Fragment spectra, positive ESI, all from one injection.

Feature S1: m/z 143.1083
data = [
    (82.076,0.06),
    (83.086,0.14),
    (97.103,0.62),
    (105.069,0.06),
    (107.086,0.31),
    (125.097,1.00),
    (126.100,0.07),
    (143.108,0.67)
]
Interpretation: Ion C8H15O2+, likely [M+H]+ of C8H14O2; structure open. Class: Lactones. Eluted at 158 s.
Structure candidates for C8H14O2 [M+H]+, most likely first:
- CCCC1CCCC(=O)O1: 10%
- gamma-Octanolactone, CCCCC1CCC(=O)O1: 10%
- not listed: 80%
Annotated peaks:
- 143.108 = C8H15O2+ (precursor)
- 125.097 = C8H13O+ loss of H2O
- 107.086 = C8H11+ loss of 2 H2O
- 97.103 = C7H13+ loss of CH2O2
- 83.086 = C6H11+ loss of C2H4O2

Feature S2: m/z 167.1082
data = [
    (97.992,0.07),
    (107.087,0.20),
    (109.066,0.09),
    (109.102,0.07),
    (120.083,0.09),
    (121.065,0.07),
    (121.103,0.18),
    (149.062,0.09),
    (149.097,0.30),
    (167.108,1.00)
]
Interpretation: Ion formula C10H15O2+; adduct and structure open. Eluted at 158 s.
Structure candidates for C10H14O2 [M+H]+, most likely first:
- Camphorquinone, CC12CCC(C(=O)C1=O)C2(C)C: 23%
- Nepetalactone, CC1=COC(=O)C2C(C)CCC12: 13%
- 3,3-dimethyl-2-oxobicyclo[2.2.1]heptane-1-carbaldehyde, CC1(C)C(=O)C2(C=O)CCC1C2: 10%
- not listed: 54%
Annotated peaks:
- 167.108 = C10H15O2+ (precursor)
- 149.097 = C10H13O+ loss of H2O
- 121.103 = C9H13+ loss of CH2O2
- 121.065 = C8H9O+ loss of C2H6O
- 109.102 = C8H13+ loss of C2H2O2
- 109.066 = C7H9O+ loss of C3H6O
- 107.087 = C8H11+ loss of C2H4O2

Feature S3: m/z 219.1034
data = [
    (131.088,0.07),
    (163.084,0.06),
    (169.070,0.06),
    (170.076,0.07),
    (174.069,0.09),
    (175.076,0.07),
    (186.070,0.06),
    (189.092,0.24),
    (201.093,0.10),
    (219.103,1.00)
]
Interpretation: Ion formula C13H15O3+; adduct and structure open. Eluted at 162 s.
Annotated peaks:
- 219.103 = C13H15O3+ (precursor)
- 201.093 = C13H13O2+ loss of H2O
- 189.092 = C12H13O2+ loss of CH2O
- 175.076 = C11H11O2+ loss of C2H4O
- 131.088 = C10H11+ loss of C3H4O3

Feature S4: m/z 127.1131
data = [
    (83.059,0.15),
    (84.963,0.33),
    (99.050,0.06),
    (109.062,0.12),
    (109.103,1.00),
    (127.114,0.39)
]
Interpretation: Ion formula C8H15O+; adduct and structure open. Eluted at 176 s.
Annotated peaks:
- 127.114 = C8H15O+ (precursor)
- 109.103 = C8H13+ loss of H2O

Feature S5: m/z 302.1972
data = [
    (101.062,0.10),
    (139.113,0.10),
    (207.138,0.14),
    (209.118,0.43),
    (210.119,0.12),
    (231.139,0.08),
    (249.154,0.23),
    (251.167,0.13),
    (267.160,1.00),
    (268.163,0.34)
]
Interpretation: Ion C15H28NO5+, likely [M+NH4]+ of C15H24O5; structure open. Eluted at 181 s.
Annotated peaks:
- 267.160 = C15H23O4+ loss of H2O + NH3
- 231.139 = C15H19O2+ loss of H9NO3
- 209.118 = C12H17O3+ loss of C3H11NO2
- 207.138 = C13H19O2+ loss of C2H9NO3
- 139.113 = C9H15O+ loss of C6H13NO4
- 101.062 = C5H9O2+

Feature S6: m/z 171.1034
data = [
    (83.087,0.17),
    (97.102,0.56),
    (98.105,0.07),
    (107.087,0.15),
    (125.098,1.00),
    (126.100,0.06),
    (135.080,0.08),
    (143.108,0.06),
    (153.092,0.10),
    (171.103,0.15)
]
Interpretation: Ion formula C9H15O3+; adduct and structure open. Possibly formed in the source. Eluted at 182 s.
Annotated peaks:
- 171.103 = C9H15O3+ (precursor)
- 153.092 = C9H13O2+ loss of H2O
- 143.108 = C8H15O2+ loss of CO
- 135.080 = C9H11O+ loss of 2 H2O
- 125.098 = C8H13O+ loss of CH2O2
- 107.087 = C8H11+ loss of CH2O2 + H2O
- 97.102 = C7H13+ loss of C2H2O3
- 83.087 = C6H11+ loss of C3H4O3

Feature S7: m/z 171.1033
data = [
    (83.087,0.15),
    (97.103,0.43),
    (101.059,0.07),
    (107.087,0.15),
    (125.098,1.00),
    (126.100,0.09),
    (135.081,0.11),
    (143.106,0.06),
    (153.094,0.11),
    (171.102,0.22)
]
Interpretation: Ion formula C9H15O3+; adduct and structure open. Possibly formed in the source. Eluted at 185 s.
Annotated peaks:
- 171.102 = C9H15O3+ (precursor)
- 153.094 = C9H13O2+ loss of H2O
- 143.106 = C8H15O2+ loss of CO
- 135.081 = C9H11O+ loss of 2 H2O
- 125.098 = C8H13O+ loss of CH2O2
- 107.087 = C8H11+ loss of CH2O2 + H2O
- 97.103 = C7H13+ loss of C2H2O3
- 83.087 = C6H11+ loss of C3H4O3

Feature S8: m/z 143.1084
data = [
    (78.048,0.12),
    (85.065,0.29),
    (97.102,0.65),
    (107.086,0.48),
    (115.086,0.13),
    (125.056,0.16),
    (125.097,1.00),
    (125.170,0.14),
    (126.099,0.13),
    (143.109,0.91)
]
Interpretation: Ion C8H15O2+, likely [M+H]+ of C8H14O2; structure open. Eluted at 202 s.
Structure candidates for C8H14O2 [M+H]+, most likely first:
- CCCC1CCCC(=O)O1: 4%
- gamma-Octanolactone, CCCCC1CCC(=O)O1: 4%
- 4-hydroxy-6-methylhept-3-en-2-one, CC(=O)C=C(O)CC(C)C: 3%
- not listed: 89%
Annotated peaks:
- 143.109 = C8H15O2+ (precursor)
- 125.097 = C8H13O+ loss of H2O
- 107.086 = C8H11+ loss of 2 H2O
- 97.102 = C7H13+ loss of CH2O2
- 85.065 = C5H9O+ loss of C3H6O

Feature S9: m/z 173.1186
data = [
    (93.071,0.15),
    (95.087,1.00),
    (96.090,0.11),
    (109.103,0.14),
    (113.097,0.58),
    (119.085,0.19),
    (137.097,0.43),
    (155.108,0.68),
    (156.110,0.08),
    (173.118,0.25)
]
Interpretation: Ion formula C9H17O3+; adduct and structure open. Eluted at 211 s.
Annotated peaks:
- 173.118 = C9H17O3+ (precursor)
- 155.108 = C9H15O2+ loss of H2O
- 137.097 = C9H13O+ loss of 2 H2O
- 119.085 = C9H11+ loss of 3 H2O
- 113.097 = C7H13O+ loss of C2H4O2
- 109.103 = C8H13+ loss of CH2O2 + H2O
- 95.087 = C7H11+ loss of C2H6O3
- 93.071 = C7H9+ loss of C2H8O3

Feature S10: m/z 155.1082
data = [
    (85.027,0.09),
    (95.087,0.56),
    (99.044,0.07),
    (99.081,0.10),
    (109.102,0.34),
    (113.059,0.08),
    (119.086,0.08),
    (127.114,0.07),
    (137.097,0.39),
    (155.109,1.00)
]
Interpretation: Ion formula C9H15O2+; adduct and structure open. Eluted at 212 s.
Annotated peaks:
- 155.109 = C9H15O2+ (precursor)
- 137.097 = C9H13O+ loss of H2O
- 127.114 = C8H15O+ loss of CO
- 119.086 = C9H11+ loss of 2 H2O
- 113.059 = C6H9O2+ loss of C3H6
- 109.102 = C8H13+ loss of CH2O2
- 99.081 = C6H11O+ loss of C3H4O
- 99.044 = C5H7O2+ loss of C4H8
- 95.087 = C7H11+ loss of C2H4O2

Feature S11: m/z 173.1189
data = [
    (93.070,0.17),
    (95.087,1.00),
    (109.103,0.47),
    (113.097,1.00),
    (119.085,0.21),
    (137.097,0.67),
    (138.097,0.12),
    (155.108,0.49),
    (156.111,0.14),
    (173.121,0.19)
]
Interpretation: Ion formula C9H17O3+; adduct and structure open. Eluted at 212 s.
Annotated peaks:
- 173.121 = C9H17O3+ (precursor)
- 155.108 = C9H15O2+ loss of H2O
- 137.097 = C9H13O+ loss of 2 H2O
- 119.085 = C9H11+ loss of 3 H2O
- 113.097 = C7H13O+ loss of C2H4O2
- 109.103 = C8H13+ loss of CH2O2 + H2O
- 95.087 = C7H11+ loss of C2H6O3
- 93.070 = C7H9+ loss of C2H8O3

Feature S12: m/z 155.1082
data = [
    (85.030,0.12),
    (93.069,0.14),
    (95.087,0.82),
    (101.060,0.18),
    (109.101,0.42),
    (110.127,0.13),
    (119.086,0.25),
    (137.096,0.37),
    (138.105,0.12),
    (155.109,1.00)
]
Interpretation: Ion formula C9H15O2+; adduct and structure open. Eluted at 214 s.
Annotated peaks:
- 155.109 = C9H15O2+ (precursor)
- 137.096 = C9H13O+ loss of H2O
- 119.086 = C9H11+ loss of 2 H2O
- 109.101 = C8H13+ loss of CH2O2
- 101.060 = C5H9O2+ loss of C4H6
- 95.087 = C7H11+ loss of C2H4O2
- 93.069 = C7H9+ loss of C2H6O2
- 85.030 = C4H5O2+ loss of C5H10

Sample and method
Species: Homo sapiens
Instrument: maXis
Preparation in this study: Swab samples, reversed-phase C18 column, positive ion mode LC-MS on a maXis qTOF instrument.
Material: skin swab, navel
Method: C18 column, positive mode, maXis
Study: Surferbiome Morocco
Keywords: surferbiome, americangut
